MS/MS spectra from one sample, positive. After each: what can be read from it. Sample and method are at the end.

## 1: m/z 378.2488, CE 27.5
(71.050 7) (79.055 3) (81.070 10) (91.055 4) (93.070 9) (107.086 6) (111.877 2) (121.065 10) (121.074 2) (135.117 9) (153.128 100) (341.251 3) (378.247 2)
Ion C18H36NO7+, likely [M+NH4]+ of C18H32O7; structure open. Confidence 0.91.
Peak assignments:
- 71.050: C4H7O+
- 81.070: C6H9+
- 93.070: C7H9+
- 107.086: C8H11+
- 121.065: C8H9O+
- 135.117: C10H15+
- 153.128: C10H17O+
- 378.247: C18H36NO7+ (precursor)

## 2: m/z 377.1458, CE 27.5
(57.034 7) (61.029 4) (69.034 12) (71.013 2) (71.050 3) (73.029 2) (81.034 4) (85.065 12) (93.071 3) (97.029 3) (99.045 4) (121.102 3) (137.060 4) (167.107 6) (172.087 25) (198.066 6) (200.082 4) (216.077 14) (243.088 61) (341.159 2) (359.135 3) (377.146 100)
[M+H]+ of C17H20N4O6. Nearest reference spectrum Riboflavin, c1(=O)[nH]c(=O)nc2n(CC(O)C(O)C(O)CO)c3cc(C)c(C)cc3nc1-2; the fit is partial, so an isomer is as likely. Belongs to Pteridines and derivatives.
Peak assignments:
- 57.034: C3H5O+
- 61.029: C2H5O2+
- 69.034: C4H5O+
- 71.013: C3H3O2+
- 71.050: C4H7O+
- 73.029: C3H5O2+
- 81.034: C5H5O+
- 99.045: C5H7O2+
- 172.087: C10H10N3+
- 198.066: C11H8N3O+
- 200.082: C11H10N3O+
- 216.077: C11H10N3O2+
- 243.088: C12H11N4O2+
- 359.135: C17H19N4O5+ loss of H2O
- 377.146: C17H21N4O6+ (precursor)

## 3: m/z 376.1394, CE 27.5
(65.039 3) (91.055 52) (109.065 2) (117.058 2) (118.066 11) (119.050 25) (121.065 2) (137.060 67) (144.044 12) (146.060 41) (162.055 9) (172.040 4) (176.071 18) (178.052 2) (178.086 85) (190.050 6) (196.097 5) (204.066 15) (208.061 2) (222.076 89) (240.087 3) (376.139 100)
Ion C19H22NO7+, likely [M+H]+ of C19H21NO7; structure open. Confidence 0.85.
Peak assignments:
- 91.055: C7H7+
- 118.066: C8H8N+
- 119.050: C8H7O+
- 137.060: C8H9O2+
- 144.044: C9H6NO+
- 146.060: C9H8NO+
- 162.055: C9H8NO2+
- 172.040: C10H6NO2+
- 176.071: C10H10NO2+
- 178.086: C10H12NO2+
- 190.050: C10H8NO3+
- 196.097: C10H14NO3+
- 204.066: C11H10NO3+
- 222.076: C11H12NO4+
- 376.139: C19H22NO7+ (precursor)

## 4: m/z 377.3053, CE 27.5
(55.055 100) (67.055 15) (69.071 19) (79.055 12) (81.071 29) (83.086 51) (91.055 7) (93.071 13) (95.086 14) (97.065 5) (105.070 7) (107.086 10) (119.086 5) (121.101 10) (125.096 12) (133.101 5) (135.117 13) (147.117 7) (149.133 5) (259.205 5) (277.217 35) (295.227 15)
The ion is C24H41O3+. Confidence 0.99.
Peak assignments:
- 55.055: C4H7+
- 67.055: C5H7+
- 69.071: C5H9+
- 79.055: C6H7+
- 81.071: C6H9+
- 83.086: C6H11+
- 91.055: C7H7+
- 93.071: C7H9+
- 95.086: C7H11+
- 97.065: C6H9O+
- 105.070: C8H9+
- 107.086: C8H11+
- 119.086: C9H11+
- 121.101: C9H13+
- 125.096: C8H13O+
- 133.101: C10H13+
- 135.117: C10H15+
- 147.117: C11H15+
- 149.133: C11H17+
- 259.205: C18H27O+
- 277.217: C18H29O2+
- 295.227: C18H31O3+ loss of C6H10

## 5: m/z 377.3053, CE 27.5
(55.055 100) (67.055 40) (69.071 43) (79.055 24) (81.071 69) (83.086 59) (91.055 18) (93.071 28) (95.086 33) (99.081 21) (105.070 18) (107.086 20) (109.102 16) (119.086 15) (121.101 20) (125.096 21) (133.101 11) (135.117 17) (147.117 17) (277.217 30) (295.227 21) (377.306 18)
The ion is C24H41O3+. Likely class: Fatty Acyls. Confidence 0.99.
Peak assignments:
- 55.055: C4H7+
- 67.055: C5H7+
- 69.071: C5H9+
- 79.055: C6H7+
- 81.071: C6H9+
- 83.086: C6H11+
- 91.055: C7H7+
- 93.071: C7H9+
- 95.086: C7H11+
- 99.081: C6H11O+
- 105.070: C8H9+
- 107.086: C8H11+
- 109.102: C8H13+
- 119.086: C9H11+
- 121.101: C9H13+
- 125.096: C8H13O+
- 133.101: C10H13+
- 135.117: C10H15+
- 147.117: C11H15+
- 277.217: C18H29O2+
- 295.227: C18H31O3+ loss of C6H10
- 377.306: C24H41O3+ (precursor)

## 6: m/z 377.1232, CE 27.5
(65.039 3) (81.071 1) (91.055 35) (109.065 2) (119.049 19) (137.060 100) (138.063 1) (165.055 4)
The ion is C19H21O8+. Confidence 1.00.
Peak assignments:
- 91.055: C7H7+
- 119.049: C8H7O+
- 137.060: C8H9O2+
Ranked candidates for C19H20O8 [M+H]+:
- CC=C1C(=O)OC=C(C(=O)OC)C1CC(=O)OCCc1ccc(O)c(O)c1: 0.27
- other: 0.73

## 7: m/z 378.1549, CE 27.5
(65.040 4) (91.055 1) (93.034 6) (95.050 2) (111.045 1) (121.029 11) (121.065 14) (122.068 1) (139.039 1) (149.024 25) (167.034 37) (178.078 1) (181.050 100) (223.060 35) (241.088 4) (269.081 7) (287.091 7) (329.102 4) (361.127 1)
Ion formula probably C19H24NO7+. Confidence 0.79.
Peak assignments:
- 93.034: C6H5O+
- 121.029: C7H5O2+
- 121.065: C8H9O+
- 149.024: C8H5O3+
- 167.034: C8H7O4+
- 181.050: C9H9O4+
- 223.060: C11H11O5+
- 269.081: C16H13O4+
- 287.091: C16H15O5+ loss of C3H9NO2

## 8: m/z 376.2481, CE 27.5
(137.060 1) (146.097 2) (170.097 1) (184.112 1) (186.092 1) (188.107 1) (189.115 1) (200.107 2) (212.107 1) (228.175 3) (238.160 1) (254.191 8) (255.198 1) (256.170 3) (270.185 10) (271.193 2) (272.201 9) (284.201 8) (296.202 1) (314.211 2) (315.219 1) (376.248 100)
The ion is C22H34NO4+. Confidence 0.93.
Peak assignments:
- 137.060: C8H9O2+
- 146.097: C10H12N+
- 170.097: C12H12N+
- 184.112: C13H14N+
- 186.092: C12H12NO+
- 188.107: C12H14NO+
- 189.115: C12H15NO+•
- 200.107: C13H14NO+
- 228.175: C16H22N+
- 254.191: C18H24N+
- 256.170: C17H22NO+
- 270.185: C18H24NO+
- 271.193: C18H25NO+•
- 272.201: C18H26NO+
- 284.201: C19H26NO+ loss of C3H8O3
- 296.202: C20H26NO+ loss of C2H8O3
- 314.211: C20H28NO2+ loss of C2H6O2
- 376.248: C22H34NO4+ (precursor)

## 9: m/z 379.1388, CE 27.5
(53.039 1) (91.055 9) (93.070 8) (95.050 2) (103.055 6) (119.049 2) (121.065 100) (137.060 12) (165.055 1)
The ion is C19H23O8+. Confidence 0.97.
Peak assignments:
- 91.055: C7H7+
- 93.070: C7H9+
- 103.055: C8H7+
- 121.065: C8H9O+
- 137.060: C8H9O2+

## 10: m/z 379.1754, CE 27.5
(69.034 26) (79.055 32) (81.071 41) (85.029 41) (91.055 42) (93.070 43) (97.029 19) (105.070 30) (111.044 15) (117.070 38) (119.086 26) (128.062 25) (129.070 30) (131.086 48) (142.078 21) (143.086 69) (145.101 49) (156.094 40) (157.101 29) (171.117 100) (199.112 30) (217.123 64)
The ion is C20H27O7+. Confidence 1.00.
Peak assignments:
- 69.034: C4H5O+
- 79.055: C6H7+
- 81.071: C6H9+
- 85.029: C4H5O2+
- 91.055: C7H7+
- 93.070: C7H9+
- 97.029: C5H5O2+
- 105.070: C8H9+
- 111.044: C6H7O2+
- 117.070: C9H9+
- 119.086: C9H11+
- 128.062: C10H8+•
- 129.070: C10H9+
- 131.086: C10H11+
- 142.078: C11H10+•
- 143.086: C11H11+
- 145.101: C11H13+
- 156.094: C12H12+•
- 157.101: C12H13+
- 171.117: C13H15+
- 199.112: C14H15O+
- 217.123: C14H17O2+

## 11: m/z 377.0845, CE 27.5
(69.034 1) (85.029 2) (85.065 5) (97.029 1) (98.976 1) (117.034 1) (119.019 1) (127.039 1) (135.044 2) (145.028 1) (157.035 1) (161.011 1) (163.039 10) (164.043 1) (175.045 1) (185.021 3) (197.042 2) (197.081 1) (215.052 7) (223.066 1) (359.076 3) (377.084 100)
[M+Na]+ of C16H18O9: Chlorogenic Acid, O=C(C=Cc1ccc(O)c(O)c1)OC1CC(O)(C(=O)O)CC(O)C1O, or an isomer much like it. Confidence 0.94.
Peak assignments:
- 69.034: C4H5O+
- 85.029: C4H5O2+
- 85.065: C5H9O+
- 97.029: C5H5O2+
- 117.034: C8H5O+
- 127.039: C6H7O3+
- 135.044: C8H7O2+
- 157.035: C3H9O7+
- 163.039: C9H7O3+
- 185.021: C9H6NaO3+
- 197.042: C7H10NaO5+
- 197.081: C10H13O4+
- 215.052: C7H12NaO6+
- 359.076: C16H16NaO8+ loss of H2O
- 377.084: C16H18NaO9+ (precursor)
Ranked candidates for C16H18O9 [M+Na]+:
- Chlorogenic Acid, O=C(C=Cc1ccc(O)c(O)c1)OC1CC(O)(C(=O)O)CC(O)C1O: 0.46
- Cryptochlorogenic acid, O=C(C=Cc1ccc(O)c(O)c1)OC1C(O)CC(O)(C(=O)O)CC1O: 0.16
- 1-Caffeoylquinic acid, O=C(C=Cc1ccc(O)c(O)c1)OC1(C(=O)O)CC(O)C(O)C(O)C1: 0.07
- O=COC1(O)CC(O)C(OC(=O)C=Cc2ccc(O)c(O)c2)C(O)C1: 0.06
- O=C(C=Cc1ccc(O)c(O)c1)OC1CC(O)C(O)C(C(=O)O)C1O: 0.03
- other: 0.22

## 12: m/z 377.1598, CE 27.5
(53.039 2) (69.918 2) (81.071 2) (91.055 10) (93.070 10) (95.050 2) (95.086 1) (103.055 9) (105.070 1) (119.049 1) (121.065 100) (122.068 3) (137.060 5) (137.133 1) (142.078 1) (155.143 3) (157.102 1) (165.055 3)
The ion is C20H25O7+. Confidence 0.99.
Peak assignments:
- 91.055: C7H7+
- 93.070: C7H9+
- 103.055: C8H7+
- 121.065: C8H9O+
- 137.060: C8H9O2+

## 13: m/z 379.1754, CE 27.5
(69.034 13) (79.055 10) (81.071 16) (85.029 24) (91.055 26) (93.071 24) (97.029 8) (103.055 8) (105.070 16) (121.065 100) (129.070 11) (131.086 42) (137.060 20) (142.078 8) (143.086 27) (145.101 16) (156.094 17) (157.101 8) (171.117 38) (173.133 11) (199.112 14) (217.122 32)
The ion is C20H27O7+. Confidence 1.00.
Peak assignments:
- 69.034: C4H5O+
- 79.055: C6H7+
- 81.071: C6H9+
- 85.029: C4H5O2+
- 91.055: C7H7+
- 93.071: C7H9+
- 97.029: C5H5O2+
- 103.055: C8H7+
- 105.070: C8H9+
- 121.065: C8H9O+
- 129.070: C10H9+
- 131.086: C10H11+
- 137.060: C8H9O2+
- 143.086: C11H11+
- 145.101: C11H13+
- 156.094: C12H12+•
- 157.101: C12H13+
- 171.117: C13H15+
- 173.133: C13H17+
- 199.112: C14H15O+
- 217.122: C14H17O2+

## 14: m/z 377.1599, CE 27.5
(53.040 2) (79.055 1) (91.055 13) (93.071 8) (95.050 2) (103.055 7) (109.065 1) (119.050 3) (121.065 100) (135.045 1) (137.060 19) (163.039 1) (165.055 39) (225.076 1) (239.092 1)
The ion is C20H25O7+. Confidence 0.99.
Peak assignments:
- 91.055: C7H7+
- 93.071: C7H9+
- 103.055: C8H7+
- 121.065: C8H9O+
- 137.060: C8H9O2+
- 165.055: C9H9O3+

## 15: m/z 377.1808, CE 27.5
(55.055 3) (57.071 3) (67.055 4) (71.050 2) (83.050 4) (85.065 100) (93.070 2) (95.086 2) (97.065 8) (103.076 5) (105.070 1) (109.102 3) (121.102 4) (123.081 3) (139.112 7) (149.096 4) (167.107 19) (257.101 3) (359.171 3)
Ion formula probably C17H29O9+. Confidence 0.87.
Peak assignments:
- 83.050: C5H7O+
- 85.065: C5H9O+
- 97.065: C6H9O+
- 103.076: C5H11O2+
- 121.102: C9H13+
- 139.112: C9H15O+
- 149.096: C10H13O+
- 167.107: C10H15O2+

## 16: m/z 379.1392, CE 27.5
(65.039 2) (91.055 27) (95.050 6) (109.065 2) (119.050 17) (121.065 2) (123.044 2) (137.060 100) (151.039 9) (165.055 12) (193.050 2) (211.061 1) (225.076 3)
The ion is C19H23O8+. Likely class: Phenols. Confidence 0.99.
Peak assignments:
- 91.055: C7H7+
- 95.050: C6H7O+
- 119.050: C8H7O+
- 137.060: C8H9O2+
- 151.039: C8H7O3+
- 165.055: C9H9O3+

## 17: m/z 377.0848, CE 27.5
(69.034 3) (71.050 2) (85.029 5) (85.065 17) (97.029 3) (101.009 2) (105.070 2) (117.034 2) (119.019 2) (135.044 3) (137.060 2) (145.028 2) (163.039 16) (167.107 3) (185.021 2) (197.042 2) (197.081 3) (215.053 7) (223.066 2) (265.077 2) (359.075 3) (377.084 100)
[M+Na]+ of C16H18O9: Chlorogenic Acid, O=C(C=Cc1ccc(O)c(O)c1)OC1CC(O)(C(=O)O)CC(O)C1O, or an isomer much like it. Confidence 0.93.
Peak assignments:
- 69.034: C4H5O+
- 71.050: C4H7O+
- 85.029: C4H5O2+
- 85.065: C5H9O+
- 97.029: C5H5O2+
- 105.070: C8H9+
- 117.034: C8H5O+
- 135.044: C8H7O2+
- 137.060: C8H9O2+
- 145.028: C9H5O2+
- 163.039: C9H7O3+
- 167.107: C10H15O2+
- 185.021: C9H6NaO3+
- 197.042: C7H10NaO5+
- 197.081: C10H13O4+
- 215.053: C7H12NaO6+
- 359.075: C16H16NaO8+ loss of H2O
- 377.084: C16H18NaO9+ (precursor)
Ranked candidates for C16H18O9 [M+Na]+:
- Chlorogenic Acid, O=C(C=Cc1ccc(O)c(O)c1)OC1CC(O)(C(=O)O)CC(O)C1O: 0.46
- Cryptochlorogenic acid, O=C(C=Cc1ccc(O)c(O)c1)OC1C(O)CC(O)(C(=O)O)CC1O: 0.20
- O=COC1(O)CC(O)C(OC(=O)C=Cc2ccc(O)c(O)c2)C(O)C1: 0.06
- 1-Caffeoylquinic acid, O=C(C=Cc1ccc(O)c(O)c1)OC1(C(=O)O)CC(O)C(O)C(O)C1: 0.05
- O=C(C=Cc1ccc(O)c(O)c1)OC1CC(O)C(O)C(C(=O)O)C1O: 0.03
- other: 0.20

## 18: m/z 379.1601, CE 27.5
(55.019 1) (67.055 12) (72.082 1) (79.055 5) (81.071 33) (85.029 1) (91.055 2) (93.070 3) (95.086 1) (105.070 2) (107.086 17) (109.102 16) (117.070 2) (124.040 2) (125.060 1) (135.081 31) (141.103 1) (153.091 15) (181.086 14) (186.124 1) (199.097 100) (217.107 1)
The ion is C16H27O10+. Confidence 1.00.
Peak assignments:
- 67.055: C5H7+
- 79.055: C6H7+
- 81.071: C6H9+
- 107.086: C8H11+
- 109.102: C8H13+
- 135.081: C9H11O+
- 153.091: C9H13O2+
- 181.086: C10H13O3+
- 199.097: C10H15O4+

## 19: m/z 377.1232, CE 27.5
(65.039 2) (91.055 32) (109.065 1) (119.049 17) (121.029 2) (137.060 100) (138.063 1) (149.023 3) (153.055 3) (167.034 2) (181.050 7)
The ion is C19H21O8+. Confidence 1.00.
Peak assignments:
- 91.055: C7H7+
- 119.049: C8H7O+
- 137.060: C8H9O2+
- 181.050: C9H9O4+
Ranked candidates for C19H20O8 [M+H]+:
- CC=C1C(=O)OC=C(C(=O)OC)C1CC(=O)OCCc1ccc(O)c(O)c1: 0.27
- other: 0.73

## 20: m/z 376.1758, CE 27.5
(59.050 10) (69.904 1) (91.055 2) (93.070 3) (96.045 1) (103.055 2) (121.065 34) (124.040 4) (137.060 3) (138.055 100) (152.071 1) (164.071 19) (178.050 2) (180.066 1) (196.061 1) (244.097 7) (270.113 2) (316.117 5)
Ion formula probably C20H26NO6+. Confidence 0.70.
Peak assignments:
- 59.050: C3H7O+
- 121.065: C8H9O+
- 124.040: C6H6NO2+
- 138.055: C7H8NO2+
- 164.071: C9H10NO2+
- 244.097: C14H14NO3+

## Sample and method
Source given for the study: Osmanthus fragrans
Mass spectrometer: Q Exactive
Title: Reference metabolome of Osmanthus fragrans, several tissues, redundant spectra removed
